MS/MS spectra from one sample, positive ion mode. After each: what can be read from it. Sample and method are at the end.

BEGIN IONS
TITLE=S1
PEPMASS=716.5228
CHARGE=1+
577.523 8 C37H69O4+ (loss of C2H6NO4P)
576.508 47
575.504 100 C37H67O4+ (loss of C2H8NO4P)
337.278 2
306.284 8
161.134 2
137.134 3
135.119 2
123.118 7
109.101 12 C8H13+
107.086 3
97.102 7 C7H13+
95.086 27 C7H11+
93.071 7 C7H9+
85.102 6 C6H13+
83.086 6 C6H11+
81.070 28 C6H9+
79.055 3
END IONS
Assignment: phosphatidylethanolamine; PE 34:2; C39H74NO8P; [M+H]+. Observed at 212 s.

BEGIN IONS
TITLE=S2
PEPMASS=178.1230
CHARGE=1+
178.123 100 C11H16NO+ (precursor)
165.042 1
162.055 1
151.059 2
150.055 24
135.031 2
134.013 2
122.060 2 C7H8NO+ (loss of C4H8)
121.065 1
120.053 5
119.049 49 C8H7O+ (loss of C3H9N)
116.002 6
97.991 8
95.049 2 C6H7O+ (loss of C5H9N)
92.058 1
91.054 15 C7H7+ (loss of C4H9NO)
88.022 2
END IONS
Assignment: The ion is C11H16NO+. Confidence 0.96. Observed at 178 s.

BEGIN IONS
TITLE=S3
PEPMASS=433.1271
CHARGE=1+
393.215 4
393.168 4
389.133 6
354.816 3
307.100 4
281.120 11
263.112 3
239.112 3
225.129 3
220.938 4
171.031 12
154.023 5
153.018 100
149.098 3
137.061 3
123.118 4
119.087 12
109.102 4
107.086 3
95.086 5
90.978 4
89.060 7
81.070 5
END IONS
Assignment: No confident match or formula. Observed at 247 s.

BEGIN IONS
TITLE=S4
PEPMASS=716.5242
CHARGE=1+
577.522 7 C37H69O4+ (loss of C2H6NO4P)
576.507 53
575.503 100 C37H67O4+ (loss of C2H8NO4P)
337.280 2
306.283 5
263.240 4
133.102 2
123.117 11 C9H15+
121.102 6 C9H13+
109.101 17 C8H13+
107.087 2
97.102 2
95.086 23 C7H11+
93.071 2
85.102 7 C6H13+
83.087 8 C6H11+
81.070 25 C6H9+
79.055 5 C6H7+
END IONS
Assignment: PE 34:2, C39H74NO8P, [M+H]+; phosphatidylethanolamine by its class-specific fragments. Observed at 217 s.

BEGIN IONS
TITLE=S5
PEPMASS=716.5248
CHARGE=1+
576.508 61 C33H71NO4P+ (loss of C6H4O4)
575.506 100 C37H67O4+ (loss of C2H8NO4P)
410.189 6
175.075 6 C11H11O2+
165.850 5
123.118 6 C9H15+
109.102 9 C8H13+
95.087 36 C7H11+
83.086 10 C6H11+
81.071 27 C6H9+
END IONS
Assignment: Lipid: PE 34:2 (C39H74NO8P, [M+H]+). Observed at 194 s.

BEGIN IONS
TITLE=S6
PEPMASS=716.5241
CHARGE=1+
577.525 9
576.507 51
575.503 100 C37H67O4+ (loss of C2H8NO4P)
447.354 2
306.285 6
263.241 4
239.240 4
137.134 2
133.103 5
125.134 2
123.117 7 C9H15+
121.103 5
109.102 12 C8H13+
107.087 4 C8H11+
97.102 8 C7H13+
95.086 29 C7H11+
93.071 6 C7H9+
85.101 7 C6H13+
83.086 10 C6H11+
81.071 26 C6H9+
79.055 5 C6H7+
END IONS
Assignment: phosphatidylethanolamine; PE 34:2; C39H74NO8P; [M+H]+. Observed at 235 s.

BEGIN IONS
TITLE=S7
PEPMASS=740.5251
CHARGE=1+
737.839 5
601.527 27
600.506 39
599.505 100 C39H67O4+ (loss of C2H8NO4P)
337.278 5
306.282 9
263.240 5
175.151 6
154.112 4
135.119 4
123.117 5 C9H15+
121.102 6 C9H13+
109.102 10 C8H13+
107.087 5 C8H11+
97.102 4 C7H13+
95.086 29 C7H11+
93.070 9 C7H9+
91.055 6 C7H7+
83.086 5 C6H11+
81.070 32 C6H9+
79.055 16 C6H7+
END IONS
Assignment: Lipid: PE 36:4 (C41H74NO8P, [M+H]+). Observed at 212 s.

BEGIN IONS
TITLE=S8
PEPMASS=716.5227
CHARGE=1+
577.521 6 C37H69O4+ (loss of C2H6NO4P)
576.507 48
575.504 100 C37H67O4+ (loss of C2H8NO4P)
575.420 4
447.354 2
306.285 5
263.239 2
239.241 5
137.134 4
133.102 2
123.117 8 C9H15+
121.102 5 C9H13+
119.087 2
109.101 19 C8H13+
107.087 5 C8H11+
97.102 5 C7H13+
95.086 30 C7H11+
93.070 8 C7H9+
91.055 2
85.101 12 C6H13+
83.086 10 C6H11+
81.070 25 C6H9+
79.055 6 C6H7+
END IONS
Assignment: Lipid: PE 34:2 (C39H74NO8P, [M+H]+). Observed at 241 s.

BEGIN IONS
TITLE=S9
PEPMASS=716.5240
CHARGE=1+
577.513 9
576.508 48
575.504 100 C37H67O4+ (loss of C2H8NO4P)
575.420 4
306.284 4
263.241 4
239.241 4
137.134 2
133.103 3
133.086 8
123.118 8
121.103 4
109.101 16 C8H13+
107.086 3
97.101 7 C7H13+
95.086 32 C7H11+
93.071 5 C7H9+
91.055 2
89.060 7
85.101 7 C6H13+
83.086 11 C6H11+
81.070 28 C6H9+
79.055 4 C6H7+
END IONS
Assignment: PE 34:2, C39H74NO8P, [M+H]+; phosphatidylethanolamine by its class-specific fragments. Observed at 247 s.

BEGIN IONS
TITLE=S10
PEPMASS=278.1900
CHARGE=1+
278.190 100 C20H24N+ (precursor)
234.136 10
233.132 40 C18H17+ (loss of C2H7N)
219.113 1
218.109 6 C17H14+•
207.117 1 C16H15+ (*C=C1c2ccccc2CCc2ccccc21)
206.104 1
205.101 6 C16H13+ (*C=C1c2ccccc2CCc2ccccc21)
204.093 2
203.085 1
193.101 2 C15H13+ (loss of C5H11N)
192.089 3
191.085 15 C15H11+ (loss of C5H13N)
179.085 3 C14H11+ (loss of C6H13N)
178.078 3
156.089 1
155.086 8 C12H11+ (loss of C8H13N)
141.070 1 C11H9+ (loss of C9H15N)
129.070 3 C10H9+ (loss of C10H15N)
118.073 3
117.070 26 C9H9+ (loss of C11H15N)
106.073 3
105.070 28 C8H9+ (loss of C12H15N)
92.058 3
91.054 35 C7H7+ benzyl/tropylium
84.081 8 C5H10N+ (loss of C15H14)
END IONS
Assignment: Amitriptyline, C20H23N, [M+H]+, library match (level 2). SMILES CN(C)CCC=C1c2ccccc2CCc2ccccc21. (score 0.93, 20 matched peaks). Observed at 227 s.

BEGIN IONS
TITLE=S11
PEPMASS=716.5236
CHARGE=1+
577.520 8 C37H69O4+ (loss of C2H6NO4P)
576.508 65 C33H71NO4P+ (loss of C6H4O4)
575.503 100 C37H67O4+ (loss of C2H8NO4P)
518.567 4 C36H72N+ (loss of C3H3O8P)
451.163 4
388.766 4
381.085 4
306.283 4
285.834 3
282.281 4 C18H36NO+
263.239 4
239.240 4
230.045 4
147.860 4
135.119 4
123.118 7 C9H15+
121.102 6 C9H13+
109.102 16 C8H13+
97.102 4 C7H13+
95.086 28 C7H11+
93.071 4 C7H9+
85.102 6 C6H13+
83.086 7 C6H11+
81.070 30 C6H9+
79.055 6 C6H7+
END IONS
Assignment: Fragments are those of a phosphatidylethanolamine. Mass fits PE 34:2, C39H74NO8P, as [M+H]+. Observed at 200 s.

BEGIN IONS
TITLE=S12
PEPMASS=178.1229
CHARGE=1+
178.123 100 C11H16NO+ (precursor)
165.042 1
162.055 1
151.059 2
150.055 24
135.032 2
134.013 1
122.060 3 C7H8NO+ (loss of C4H8)
121.065 1
120.052 5
119.049 46 C8H7O+ (loss of C3H9N)
116.002 8
97.991 11
95.049 1
92.057 1
91.054 15 C7H7+ (loss of C4H9NO)
88.022 2
END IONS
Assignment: The ion is C11H16NO+. Confidence 0.96. Observed at 218 s.

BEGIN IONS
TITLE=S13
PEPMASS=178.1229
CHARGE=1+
178.123 100 C11H16NO+ (precursor)
165.043 1
162.055 1
155.975 1
151.059 2
150.055 26
135.032 2
134.013 2
122.060 2 C7H8NO+ (loss of C4H8)
121.065 1
120.053 5
119.049 45 C8H7O+ (loss of C3H9N)
116.002 10
97.991 12
95.049 2 C6H7O+ (loss of C5H9N)
92.058 1
91.054 14 C7H7+ (loss of C4H9NO)
88.022 1
END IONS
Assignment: The ion is C11H16NO+. Confidence 0.96. Observed at 225 s.

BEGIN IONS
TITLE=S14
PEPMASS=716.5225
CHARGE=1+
577.511 9
576.507 51
575.504 100 C37H67O4+ (loss of C2H8NO4P)
575.420 4
447.352 3
313.277 4
306.283 7
263.240 4
239.240 4
123.117 8 C9H15+
121.103 5
109.101 15 C8H13+
107.087 4 C8H11+
97.102 6 C7H13+
95.086 32 C7H11+
93.071 5 C7H9+
91.055 2
85.101 7 C6H13+
83.086 14 C6H11+
81.070 32 C6H9+
79.055 4
END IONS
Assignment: Lipid: PE 34:2 (C39H74NO8P, [M+H]+). Sum composition; the individual chains are not resolved. Observed at 229 s.

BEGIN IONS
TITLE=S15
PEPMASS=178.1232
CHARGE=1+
178.123 100 C11H16NO+ (precursor)
165.043 1
155.975 1
151.059 3
150.055 26
147.044 1
135.031 2
134.012 1
133.101 1
122.060 3 C7H8NO+ (loss of C4H8)
121.064 1
120.053 5
119.049 50 C8H7O+ (loss of C3H9N)
116.002 7
97.991 10
95.049 2 C6H7O+ (loss of C5H9N)
92.058 1
91.054 15 C7H7+ (loss of C4H9NO)
88.022 2
END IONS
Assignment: The ion is C11H16NO+. Confidence 0.96. Observed at 200 s.

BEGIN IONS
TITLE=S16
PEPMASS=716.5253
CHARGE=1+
622.188 3
577.520 11 C37H69O4+ (loss of C2H6NO4P)
576.508 43
575.503 100 C37H67O4+ (loss of C2H8NO4P)
540.155 3
489.670 3
306.282 4
201.087 3
175.151 3
137.134 3
133.102 3
123.118 9 C9H15+
121.103 4
113.943 2
109.101 20 C8H13+
107.087 3
97.102 5 C7H13+
95.086 40 C7H11+
93.070 5 C7H9+
85.102 6 C6H13+
83.086 6 C6H11+
81.070 34 C6H9+
79.055 6 C6H7+
END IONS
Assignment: Level 3: PE 34:2 | C39H74NO8P | [M+H]+. Observed at 206 s.

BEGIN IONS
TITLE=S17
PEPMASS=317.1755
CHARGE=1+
317.174 59 C19H25O4+ (precursor)
271.169 6 C18H23O2+ (loss of CH2O2)
253.159 2 C18H21O+ (loss of CH2O2 + H2O)
228.146 2
227.143 8 C16H19O+ (loss of C3H6O3)
215.107 2 C14H15O2+ (loss of C5H10O2)
209.133 2 C16H17+ (loss of C3H8O4)
201.091 7 C13H13O2+ (loss of C6H12O2)
190.094 15
189.091 100 C12H13O2+ (loss of C7H12O2)
171.080 10 C12H11O+ (loss of C7H14O3)
157.065 4 C11H9O+ (loss of C8H16O3)
147.080 2 C10H11O+ (loss of C9H14O3)
145.065 5 C10H9O+ (loss of C9H16O3)
143.086 3
END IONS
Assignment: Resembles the [M+H]+ spectrum of 1,4a-dimethyl-9-oxo-7-propan-2-yl-3,4,10,10a-tetrahydro-2H-phenanthrene-1-carboxylic acid (CC(C)c1ccc2c(c1)C(=O)CC1C(C)(C(=O)O)CCCC21C, m/z 315.1955); the precursor differs by +O -CH2. (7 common, 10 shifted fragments) Ion C19H25O4+, neutral C19H24O4. Observed at 227 s.

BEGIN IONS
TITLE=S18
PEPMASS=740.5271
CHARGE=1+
601.517 27 C39H69O4+ (loss of C2H6NO4P)
600.509 50
599.505 100 C39H67O4+ (loss of C2H8NO4P)
447.356 4
337.277 5
332.197 4 C16H31NO4P+
306.283 17
263.240 13
163.150 4
161.134 5
147.118 5 C11H15+
135.118 6 C10H15+
133.102 6 C10H13+
123.118 13 C9H15+
121.103 13
120.967 4
119.087 5 C9H11+
109.102 15 C8H13+
107.087 7 C8H11+
105.071 5 C8H9+
95.086 39 C7H11+
93.070 9 C7H9+
83.086 6 C6H11+
81.070 51 C6H9+
79.055 7 C6H7+
79.051 3
END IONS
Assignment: [M+H]+ of PE 36:4, C41H74NO8P (rule-based lipid annotation). Observed at 221 s.

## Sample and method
Organism or sample type: Zea mays
Instrument: Q-Exactive
Study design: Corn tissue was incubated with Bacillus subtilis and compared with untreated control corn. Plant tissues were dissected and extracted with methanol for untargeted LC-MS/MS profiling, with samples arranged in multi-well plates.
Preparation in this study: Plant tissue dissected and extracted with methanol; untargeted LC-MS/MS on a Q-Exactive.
Material: corn plant tissue
Treatment: untreated control
Extract: methanol
Data set: Corn-Bacillus Interaction V
MassIVE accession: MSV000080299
